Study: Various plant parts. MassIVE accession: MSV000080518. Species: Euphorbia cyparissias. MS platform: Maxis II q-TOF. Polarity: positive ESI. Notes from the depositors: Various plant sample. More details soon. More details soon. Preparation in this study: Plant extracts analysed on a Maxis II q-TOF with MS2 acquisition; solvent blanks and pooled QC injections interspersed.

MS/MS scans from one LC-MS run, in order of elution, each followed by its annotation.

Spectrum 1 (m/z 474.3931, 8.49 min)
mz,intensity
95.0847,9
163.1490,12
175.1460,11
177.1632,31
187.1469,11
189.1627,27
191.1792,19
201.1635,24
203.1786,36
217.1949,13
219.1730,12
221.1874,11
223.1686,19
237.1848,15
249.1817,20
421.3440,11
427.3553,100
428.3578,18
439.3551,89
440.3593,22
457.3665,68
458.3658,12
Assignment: Composition C30H52NO3+; not identified further. Estimated probability 1.00.
Peak assignments: 95.0847 C7H11+; 163.1490 C12H19+; 177.1632 C13H21+; 187.1469 C14H19+; 189.1627 C14H21+; 191.1792 C14H23+; 201.1635 C15H21+; 203.1786 C15H23+; 217.1949 C16H25+; 219.1730 C15H23O+; 223.1686 C14H23O2+; 237.1848 C15H25O2+; 421.3440 C30H45O+ loss of 2 H2O + NH3; 427.3553 C29H47O2+ loss of CH5NO; 439.3551 C30H47O2+ loss of H2O + NH3; 457.3665 C30H49O3+ loss of NH3; 458.3658 C29H48NO3+ loss of CH4

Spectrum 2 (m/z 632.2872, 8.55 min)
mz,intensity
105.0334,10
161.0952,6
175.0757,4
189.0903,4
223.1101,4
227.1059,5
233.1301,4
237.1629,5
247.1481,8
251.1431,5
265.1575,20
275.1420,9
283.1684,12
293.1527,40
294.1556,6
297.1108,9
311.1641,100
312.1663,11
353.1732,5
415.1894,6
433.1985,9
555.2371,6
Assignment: C36H42NO9+; most likely C36H38O9 as [M+NH4]+. No structure assigned. Estimated probability 0.99.
Peak assignments: 105.0334 C7H5O+; 161.0952 C11H13O+; 175.0757 C11H11O2+; 223.1101 C16H15O+; 227.1059 C15H15O2+; 237.1629 C18H21+; 247.1481 C19H19+; 251.1431 C18H19O+; 265.1575 C19H21O+; 275.1420 C20H19O+; 283.1684 C19H23O2+; 293.1527 C20H21O2+; 297.1108 C18H17O4+; 311.1641 C20H23O3+; 353.1732 C22H25O4+; 415.1894 C27H27O4+; 433.1985 C27H29O5+; 555.2371 C34H35O7+ loss of C2H7NO2

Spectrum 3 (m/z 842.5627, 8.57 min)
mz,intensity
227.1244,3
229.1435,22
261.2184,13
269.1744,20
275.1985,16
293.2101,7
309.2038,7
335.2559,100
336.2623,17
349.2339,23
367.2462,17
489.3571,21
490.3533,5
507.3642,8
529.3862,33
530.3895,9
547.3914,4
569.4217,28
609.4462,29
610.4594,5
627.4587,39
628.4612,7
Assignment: Unknown.

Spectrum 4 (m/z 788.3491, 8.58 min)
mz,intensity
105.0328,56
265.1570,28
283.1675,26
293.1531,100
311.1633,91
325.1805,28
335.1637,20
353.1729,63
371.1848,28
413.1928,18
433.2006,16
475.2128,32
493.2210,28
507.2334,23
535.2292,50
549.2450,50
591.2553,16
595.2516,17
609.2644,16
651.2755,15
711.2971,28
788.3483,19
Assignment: Composition C40H54NO15+; not identified further. Estimated probability 0.98.
Peak assignments: 105.0328 C7H5O+; 265.1570 C19H21O+; 283.1675 C19H23O2+; 293.1531 C20H21O2+; 311.1633 C20H23O3+; 325.1805 C21H25O3+; 335.1637 C22H23O3+; 353.1729 C22H25O4+; 371.1848 C22H27O5+; 433.2006 C27H29O5+; 475.2128 C29H31O6+; 493.2210 C29H33O7+; 507.2334 C22H37NO12+•; 535.2292 C31H35O8+; 549.2450 C32H37O8+; 591.2553 C34H39O9+; 595.2516 C33H39O10+; 609.2644 C26H43NO15+•; 651.2755 C36H43O11+; 711.2971 C38H47O13+ loss of C2H7NO2; 788.3483 precursor

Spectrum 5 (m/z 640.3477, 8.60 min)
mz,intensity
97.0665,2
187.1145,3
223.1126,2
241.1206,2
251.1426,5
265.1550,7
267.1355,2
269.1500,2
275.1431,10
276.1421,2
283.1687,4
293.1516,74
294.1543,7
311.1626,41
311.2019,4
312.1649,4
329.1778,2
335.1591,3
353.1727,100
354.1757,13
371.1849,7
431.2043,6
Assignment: No annotation.

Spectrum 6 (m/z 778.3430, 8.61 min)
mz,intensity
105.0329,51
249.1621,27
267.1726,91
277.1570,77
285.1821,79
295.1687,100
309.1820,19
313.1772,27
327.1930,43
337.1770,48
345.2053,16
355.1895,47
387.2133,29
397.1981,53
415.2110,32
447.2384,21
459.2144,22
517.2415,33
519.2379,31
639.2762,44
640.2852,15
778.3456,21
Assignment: C42H52NO13+; most likely C42H48O13 as [M+NH4]+. No structure assigned. Estimated probability 0.99.
Peak assignments: 105.0329 C7H5O+; 249.1621 C19H21+; 267.1726 C19H23O+; 277.1570 C20H21O+; 295.1687 C20H23O2+; 327.1930 C21H27O3+; 345.2053 C21H29O4+; 355.1895 C22H27O4+; 387.2133 C30H27+; 415.2110 C24H31O6+; 447.2384 C25H35O7+; 459.2144 C29H31O5+; 517.2415 C28H37O9+; 519.2379 C31H35O7+; 639.2762 C35H43O11+; 640.2852 C35H44O11+•; 778.3456 precursor

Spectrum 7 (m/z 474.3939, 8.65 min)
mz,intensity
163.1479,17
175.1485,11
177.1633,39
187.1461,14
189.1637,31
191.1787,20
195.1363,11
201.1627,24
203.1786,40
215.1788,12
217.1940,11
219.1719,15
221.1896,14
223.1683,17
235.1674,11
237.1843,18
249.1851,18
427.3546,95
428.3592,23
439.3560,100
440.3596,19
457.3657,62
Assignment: Composition C30H52NO3+; not identified further. Estimated probability 1.00.
Peak assignments: 163.1479 C12H19+; 175.1485 C13H19+; 177.1633 C13H21+; 189.1637 C14H21+; 191.1787 C14H23+; 201.1627 C15H21+; 203.1786 C15H23+; 215.1788 C16H23+; 217.1940 C16H25+; 221.1896 C15H25O+; 223.1683 C14H23O2+; 235.1674 C15H23O2+; 237.1843 C15H25O2+; 249.1851 C16H25O2+; 427.3546 C29H47O2+ loss of CH5NO; 439.3560 C30H47O2+ loss of H2O + NH3; 457.3657 C30H49O3+ loss of NH3

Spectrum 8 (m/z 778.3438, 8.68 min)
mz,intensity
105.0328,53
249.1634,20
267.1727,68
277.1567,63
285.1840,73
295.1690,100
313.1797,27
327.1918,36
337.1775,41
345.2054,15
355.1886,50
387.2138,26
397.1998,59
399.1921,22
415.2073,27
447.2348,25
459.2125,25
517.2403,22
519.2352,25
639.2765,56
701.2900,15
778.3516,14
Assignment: Composition C42H52NO13+; not identified further. Estimated probability 1.00.
Peak assignments: 105.0328 C7H5O+; 249.1634 C19H21+; 267.1727 C19H23O+; 277.1567 C20H21O+; 285.1840 C19H25O2+; 295.1690 C20H23O2+; 313.1797 C20H25O3+; 337.1775 C22H25O3+; 345.2054 C21H29O4+; 355.1886 C22H27O4+; 397.1998 C24H29O5+; 415.2073 C31H27O+; 459.2125 C21H33NO10+•; 517.2403 C28H37O9+; 519.2352 C31H35O7+; 639.2765 C35H43O11+; 701.2900 C40H45O11+ loss of C2H7NO2; 778.3516 precursor

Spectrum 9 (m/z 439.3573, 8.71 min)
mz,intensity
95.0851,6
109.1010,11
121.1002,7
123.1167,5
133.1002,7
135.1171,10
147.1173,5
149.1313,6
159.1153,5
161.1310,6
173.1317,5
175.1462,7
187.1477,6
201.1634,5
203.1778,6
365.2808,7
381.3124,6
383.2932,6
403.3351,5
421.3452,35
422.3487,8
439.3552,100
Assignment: Composition C30H47O2+; not identified further. Estimated probability 0.99.
Peak assignments: 95.0851 C7H11+; 109.1010 C8H13+; 121.1002 C9H13+; 123.1167 C9H15+; 133.1002 C10H13+; 135.1171 C10H15+; 147.1173 C11H15+; 149.1313 C11H17+; 173.1317 C13H17+; 187.1477 C14H19+; 201.1634 C15H21+; 203.1778 C15H23+; 381.3124 C27H41O+ loss of C3H6O; 383.2932 C26H39O2+ loss of C4H8; 403.3351 C30H43+ loss of 2 H2O; 421.3452 C30H45O+ loss of H2O; 439.3552 precursor

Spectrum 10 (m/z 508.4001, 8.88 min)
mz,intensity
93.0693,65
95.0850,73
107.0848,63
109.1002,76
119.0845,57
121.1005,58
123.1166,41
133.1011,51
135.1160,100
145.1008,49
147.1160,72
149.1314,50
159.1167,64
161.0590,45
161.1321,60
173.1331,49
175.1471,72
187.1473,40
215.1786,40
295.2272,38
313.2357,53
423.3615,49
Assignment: C30H54NO5+; most likely C30H50O5 as [M+NH4]+. No structure assigned. Estimated probability 0.96.
Peak assignments: 93.0693 C7H9+; 95.0850 C7H11+; 107.0848 C8H11+; 109.1002 C8H13+; 119.0845 C9H11+; 121.1005 C9H13+; 123.1166 C9H15+; 133.1011 C10H13+; 135.1160 C10H15+; 145.1008 C11H13+; 147.1160 C11H15+; 149.1314 C11H17+; 159.1167 C12H15+; 161.0590 C10H9O2+; 161.1321 C12H17+; 173.1331 C13H17+; 175.1471 C13H19+; 187.1473 C14H19+; 215.1786 C16H23+; 295.2272 C18H31O3+; 313.2357 C18H33O4+

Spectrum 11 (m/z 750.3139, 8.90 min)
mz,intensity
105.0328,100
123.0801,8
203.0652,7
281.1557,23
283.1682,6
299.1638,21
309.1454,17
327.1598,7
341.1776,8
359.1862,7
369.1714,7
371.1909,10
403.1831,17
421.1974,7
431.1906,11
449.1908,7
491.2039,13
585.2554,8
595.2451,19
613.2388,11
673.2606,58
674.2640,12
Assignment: C40H48NO13+; most likely C40H44O13 as [M+NH4]+. No structure assigned. Estimated probability 0.94.
Peak assignments: 105.0328 C7H5O+; 123.0801 C8H11O+; 281.1557 C19H21O2+; 283.1682 C19H23O2+; 299.1638 C19H23O3+; 327.1598 C20H23O4+; 359.1862 C21H27O5+; 369.1714 C22H25O5+; 371.1909 C15H31O10+; 403.1831 C15H31O12+; 431.1906 C20H31O10+; 491.2039 C29H31O7+; 585.2554 C28H41O13+; 595.2451 C32H37NO10+•; 613.2388 C36H37O9+; 673.2606 C38H41O11+ loss of C2H7NO2

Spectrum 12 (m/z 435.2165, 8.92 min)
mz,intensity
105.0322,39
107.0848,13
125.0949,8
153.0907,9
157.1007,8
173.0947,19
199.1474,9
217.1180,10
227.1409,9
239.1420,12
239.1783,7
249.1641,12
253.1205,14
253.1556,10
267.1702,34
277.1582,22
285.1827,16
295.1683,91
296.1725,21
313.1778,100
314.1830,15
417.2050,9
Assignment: Composition C27H31O5+; not identified further. Estimated probability 0.98.
Peak assignments: 105.0322 C7H5O+; 107.0848 C8H11+; 125.0949 C8H13O+; 153.0907 C9H13O2+; 157.1007 C12H13+; 173.0947 C12H13O+; 199.1474 C15H19+; 239.1420 C17H19O+; 239.1783 C18H23+; 249.1641 C19H21+; 253.1205 C17H17O2+; 277.1582 C20H21O+; 285.1827 C19H25O2+; 295.1683 C20H23O2+; 313.1778 C20H25O3+; 417.2050 C27H29O4+ loss of H2O

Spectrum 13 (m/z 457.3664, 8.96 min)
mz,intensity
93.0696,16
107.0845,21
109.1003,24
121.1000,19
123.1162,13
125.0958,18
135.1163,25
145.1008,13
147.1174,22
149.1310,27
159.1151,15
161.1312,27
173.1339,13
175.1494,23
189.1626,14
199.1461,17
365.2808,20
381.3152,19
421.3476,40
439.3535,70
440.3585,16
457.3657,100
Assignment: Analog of 2a-Acetoxy-3,22-stictandione (CC(=O)OC1CC2(C)C(CCC3(C)C2CCC2C4(C)CCC(C)(C)C(=O)C4CCC23C)C(C)(C)C1=O); mass difference -42.0106, -C2H2O. Ion C30H49O3+, neutral C30H48O3. The scaffold is a hypothesis.
Peak assignments: 93.0696 C7H9+; 107.0845 C8H11+; 109.1003 C8H13+; 121.1000 C9H13+; 123.1162 C9H15+; 125.0958 C8H13O+; 135.1163 C10H15+; 145.1008 C11H13+; 147.1174 C11H15+; 161.1312 C12H17+; 175.1494 C13H19+; 189.1626 C14H21+; 421.3476 C30H45O+ loss of 2 H2O; 457.3657 precursor

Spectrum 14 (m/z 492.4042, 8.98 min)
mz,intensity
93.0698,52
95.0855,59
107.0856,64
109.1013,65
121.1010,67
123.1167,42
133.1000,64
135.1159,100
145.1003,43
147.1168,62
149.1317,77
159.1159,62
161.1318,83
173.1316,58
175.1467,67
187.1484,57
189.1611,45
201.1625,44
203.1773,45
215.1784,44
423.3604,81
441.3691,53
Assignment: C30H54NO4+; most likely C30H50O4 as [M+NH4]+. No structure assigned. Estimated probability 0.90.
Peak assignments: 93.0698 C7H9+; 95.0855 C7H11+; 107.0856 C8H11+; 109.1013 C8H13+; 121.1010 C9H13+; 123.1167 C9H15+; 133.1000 C10H13+; 135.1159 C10H15+; 145.1003 C11H13+; 147.1168 C11H15+; 149.1317 C11H17+; 159.1159 C12H15+; 161.1318 C12H17+; 173.1316 C13H17+; 175.1467 C13H19+; 187.1484 C14H19+; 201.1625 C15H21+; 215.1784 C16H23+

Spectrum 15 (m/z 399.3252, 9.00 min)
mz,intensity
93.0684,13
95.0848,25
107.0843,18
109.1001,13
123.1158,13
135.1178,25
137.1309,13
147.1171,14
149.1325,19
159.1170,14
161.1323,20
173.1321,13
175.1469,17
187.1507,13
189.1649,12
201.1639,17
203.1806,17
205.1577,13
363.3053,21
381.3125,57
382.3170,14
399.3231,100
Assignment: Composition C27H43O2+; not identified further. Estimated probability 0.99.
Structure candidates for C27H42O2 [M+H]+, most likely first: CC1C(=O)CCC2C1(C)CCC1C2(C)CCC2(C)CC(C)(C=CC=O)CCC12C: 0.07; CC1(C)C(=O)CCC2(C)C1CCC1(C)C2CCC2C3CCCC3(C=O)CCC21C: 0.06; CC1(C)CCC23CCC4(C)C(CCC5C6(C)CCC(=O)C6CCC54C)C2C1OC3: 0.03; none of these: 0.84
Peak assignments: 95.0848 C7H11+; 107.0843 C8H11+; 109.1001 C8H13+; 123.1158 C9H15+; 135.1178 C10H15+; 147.1171 C11H15+; 149.1325 C11H17+; 159.1170 C12H15+; 161.1323 C12H17+; 173.1321 C13H17+; 175.1469 C13H19+; 189.1649 C14H21+; 201.1639 C15H21+; 203.1806 C15H23+; 205.1577 C14H21O+; 363.3053 C27H39+ loss of 2 H2O; 381.3125 C27H41O+ loss of H2O; 399.3231 precursor

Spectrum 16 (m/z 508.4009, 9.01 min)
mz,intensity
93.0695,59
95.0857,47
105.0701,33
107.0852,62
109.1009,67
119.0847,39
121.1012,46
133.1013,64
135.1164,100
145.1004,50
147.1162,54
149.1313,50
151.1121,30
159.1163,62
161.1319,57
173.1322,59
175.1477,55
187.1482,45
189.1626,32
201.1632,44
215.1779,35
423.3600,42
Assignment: C30H54NO5+; most likely C30H50O5 as [M+NH4]+. No structure assigned. Estimated probability 0.96.
Peak assignments: 93.0695 C7H9+; 95.0857 C7H11+; 105.0701 C8H9+; 107.0852 C8H11+; 109.1009 C8H13+; 119.0847 C9H11+; 121.1012 C9H13+; 133.1013 C10H13+; 135.1164 C10H15+; 145.1004 C11H13+; 147.1162 C11H15+; 149.1313 C11H17+; 151.1121 C10H15O+; 159.1163 C12H15+; 161.1319 C12H17+; 173.1322 C13H17+; 175.1477 C13H19+; 187.1482 C14H19+; 189.1626 C14H21+; 201.1632 C15H21+; 215.1779 C16H23+

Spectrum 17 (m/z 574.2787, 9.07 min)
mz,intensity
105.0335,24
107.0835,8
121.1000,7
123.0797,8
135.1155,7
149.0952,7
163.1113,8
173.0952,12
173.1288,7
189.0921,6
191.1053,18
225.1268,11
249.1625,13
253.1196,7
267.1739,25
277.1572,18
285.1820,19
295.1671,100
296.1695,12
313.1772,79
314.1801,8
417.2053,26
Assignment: C34H40NO7+; most likely C34H36O7 as [M+NH4]+. No structure assigned. Class: Prenol lipids. Estimated probability 0.96.
Structure candidates for C34H36O7 [M+NH4]+, most likely first: Ingenol 3,20-dibenzoate, CC1=CC23C(=O)C(C=C(COC(=O)c4ccccc4)C(O)C2(O)C1OC(=O)c1ccccc1)C1C(CC3C)C1(C)C: 0.11; none of these: 0.89
Peak assignments: 105.0335 C7H5O+; 121.1000 C9H13+; 123.0797 C8H11O+; 149.0952 C10H13O+; 163.1113 C11H15O+; 173.0952 C12H13O+; 189.0921 C12H13O2+; 191.1053 C12H15O2+; 225.1268 C16H17O+; 249.1625 C19H21+; 267.1739 C19H23O+; 277.1572 C20H21O+; 295.1671 C20H23O2+; 417.2053 C27H29O4+

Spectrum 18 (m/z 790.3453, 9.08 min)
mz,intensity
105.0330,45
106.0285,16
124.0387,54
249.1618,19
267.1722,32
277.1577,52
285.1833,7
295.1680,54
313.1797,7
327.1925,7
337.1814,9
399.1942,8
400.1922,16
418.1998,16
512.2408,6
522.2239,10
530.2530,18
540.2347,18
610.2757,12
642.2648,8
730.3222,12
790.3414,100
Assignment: C43H52NO13+; most likely C43H51NO13 as [M+H]+. No structure assigned. Estimated probability 0.94.
Peak assignments: 105.0330 C7H5O+; 106.0285 C6H4NO+; 124.0387 C6H6NO2+; 249.1618 C19H21+; 267.1722 C19H23O+; 277.1577 C20H21O+; 285.1833 C19H25O2+; 295.1680 C20H23O2+; 313.1797 C20H25O3+; 337.1814 C22H25O3+; 399.1942 C27H27O3+; 400.1922 C26H26NO3+; 418.1998 C26H28NO4+; 512.2408 C32H34NO5+; 530.2530 C32H36NO6+; 730.3222 C41H48NO11+ loss of C2H4O2; 790.3414 precursor

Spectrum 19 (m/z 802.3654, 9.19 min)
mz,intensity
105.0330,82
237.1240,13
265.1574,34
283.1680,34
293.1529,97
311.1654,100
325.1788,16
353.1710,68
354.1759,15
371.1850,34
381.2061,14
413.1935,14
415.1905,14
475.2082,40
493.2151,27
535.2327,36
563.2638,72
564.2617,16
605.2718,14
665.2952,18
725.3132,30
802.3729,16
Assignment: No confident match or formula.

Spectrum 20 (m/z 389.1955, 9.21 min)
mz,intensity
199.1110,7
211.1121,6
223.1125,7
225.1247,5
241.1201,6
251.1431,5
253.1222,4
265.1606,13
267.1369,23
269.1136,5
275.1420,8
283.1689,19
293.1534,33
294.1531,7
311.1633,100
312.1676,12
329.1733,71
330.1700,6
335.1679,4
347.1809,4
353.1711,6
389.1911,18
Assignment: C22H29O6+; most likely C22H28O6 as [M+H]+. No structure assigned. Estimated probability 0.91.
Peak assignments: 199.1110 C14H15O+; 211.1121 C15H15O+; 223.1125 C16H15O+; 251.1431 C18H19O+; 253.1222 C17H17O2+; 265.1606 C19H21O+; 267.1369 C18H19O2+; 275.1420 C20H19O+; 283.1689 C19H23O2+; 293.1534 C20H21O2+ loss of C2H8O4; 311.1633 C20H23O3+ loss of C2H6O3; 329.1733 C20H25O4+ loss of C2H4O2

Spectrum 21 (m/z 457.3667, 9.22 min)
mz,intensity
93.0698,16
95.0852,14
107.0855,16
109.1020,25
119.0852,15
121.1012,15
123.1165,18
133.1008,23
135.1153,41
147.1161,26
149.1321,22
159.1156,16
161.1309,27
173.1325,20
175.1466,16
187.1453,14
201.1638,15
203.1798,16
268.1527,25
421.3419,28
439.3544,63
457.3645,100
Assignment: Composition C30H49O3+; not identified further. Estimated probability 1.00.
Peak assignments: 93.0698 C7H9+; 95.0852 C7H11+; 107.0855 C8H11+; 109.1020 C8H13+; 119.0852 C9H11+; 121.1012 C9H13+; 123.1165 C9H15+; 133.1008 C10H13+; 147.1161 C11H15+; 149.1321 C11H17+; 159.1156 C12H15+; 173.1325 C13H17+; 201.1638 C15H21+; 203.1798 C15H23+; 439.3544 C30H47O2+ loss of H2O; 457.3645 precursor

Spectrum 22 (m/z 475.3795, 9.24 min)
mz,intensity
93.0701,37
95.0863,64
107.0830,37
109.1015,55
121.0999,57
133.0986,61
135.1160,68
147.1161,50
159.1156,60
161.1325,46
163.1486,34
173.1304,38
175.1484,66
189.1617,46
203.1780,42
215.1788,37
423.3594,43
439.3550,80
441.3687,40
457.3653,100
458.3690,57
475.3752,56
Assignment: Composition C30H51O4+; not identified further. Estimated probability 1.00.
Peak assignments: 93.0701 C7H9+; 95.0863 C7H11+; 109.1015 C8H13+; 135.1160 C10H15+; 147.1161 C11H15+; 159.1156 C12H15+; 161.1325 C12H17+; 163.1486 C12H19+; 175.1484 C13H19+; 203.1780 C15H23+; 215.1788 C16H23+; 439.3550 C30H47O2+ loss of 2 H2O; 457.3653 C30H49O3+ loss of H2O; 475.3752 precursor

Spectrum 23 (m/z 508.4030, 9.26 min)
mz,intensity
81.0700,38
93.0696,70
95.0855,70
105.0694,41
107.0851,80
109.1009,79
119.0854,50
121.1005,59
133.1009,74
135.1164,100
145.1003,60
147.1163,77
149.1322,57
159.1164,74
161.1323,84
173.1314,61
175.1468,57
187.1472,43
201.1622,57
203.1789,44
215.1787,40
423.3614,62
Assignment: C30H54NO5+; most likely C30H50O5 as [M+NH4]+. No structure assigned. Estimated probability 0.97.
Peak assignments: 81.0700 C6H9+; 93.0696 C7H9+; 95.0855 C7H11+; 105.0694 C8H9+; 107.0851 C8H11+; 109.1009 C8H13+; 119.0854 C9H11+; 121.1005 C9H13+; 133.1009 C10H13+; 135.1164 C10H15+; 145.1003 C11H13+; 147.1163 C11H15+; 149.1322 C11H17+; 159.1164 C12H15+; 161.1323 C12H17+; 173.1314 C13H17+; 175.1468 C13H19+; 187.1472 C14H19+; 201.1622 C15H21+; 203.1789 C15H23+; 215.1787 C16H23+

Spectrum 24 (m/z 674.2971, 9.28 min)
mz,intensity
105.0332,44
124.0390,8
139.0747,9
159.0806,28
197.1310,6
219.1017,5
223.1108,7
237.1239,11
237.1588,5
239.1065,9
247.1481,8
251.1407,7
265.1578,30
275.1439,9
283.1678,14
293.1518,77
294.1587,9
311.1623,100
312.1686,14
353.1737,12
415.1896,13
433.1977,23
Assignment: C38H44NO10+; most likely C38H40O10 as [M+NH4]+. No structure assigned. Estimated probability 0.98.
Peak assignments: 105.0332 C7H5O+; 139.0747 C8H11O2+; 159.0806 C11H11O+; 197.1310 C15H17+; 219.1017 C13H15O3+; 223.1108 C16H15O+; 239.1065 C16H15O2+; 247.1481 C19H19+; 265.1578 C19H21O+; 275.1439 C20H19O+; 283.1678 C19H23O2+; 293.1518 C20H21O2+; 311.1623 C20H23O3+; 353.1737 C22H25O4+; 415.1896 C27H27O4+; 433.1977 C27H29O5+

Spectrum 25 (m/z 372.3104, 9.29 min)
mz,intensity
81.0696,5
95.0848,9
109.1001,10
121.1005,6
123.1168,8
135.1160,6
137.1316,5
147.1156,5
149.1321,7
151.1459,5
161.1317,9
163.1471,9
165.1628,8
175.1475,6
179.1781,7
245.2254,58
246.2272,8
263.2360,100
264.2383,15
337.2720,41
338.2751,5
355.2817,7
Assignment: Composition C21H42NO4+; not identified further. Estimated probability 1.00.
Peak assignments: 81.0696 C6H9+; 95.0848 C7H11+; 109.1001 C8H13+; 121.1005 C9H13+; 123.1168 C9H15+; 135.1160 C10H15+; 137.1316 C10H17+; 147.1156 C11H15+; 149.1321 C11H17+; 161.1317 C12H17+; 163.1471 C12H19+; 165.1628 C12H21+; 175.1475 C13H19+; 179.1781 C13H23+; 245.2254 C18H29+; 263.2360 C18H31O+; 337.2720 C21H37O3+ loss of H2O + NH3; 355.2817 C21H39O4+ loss of NH3
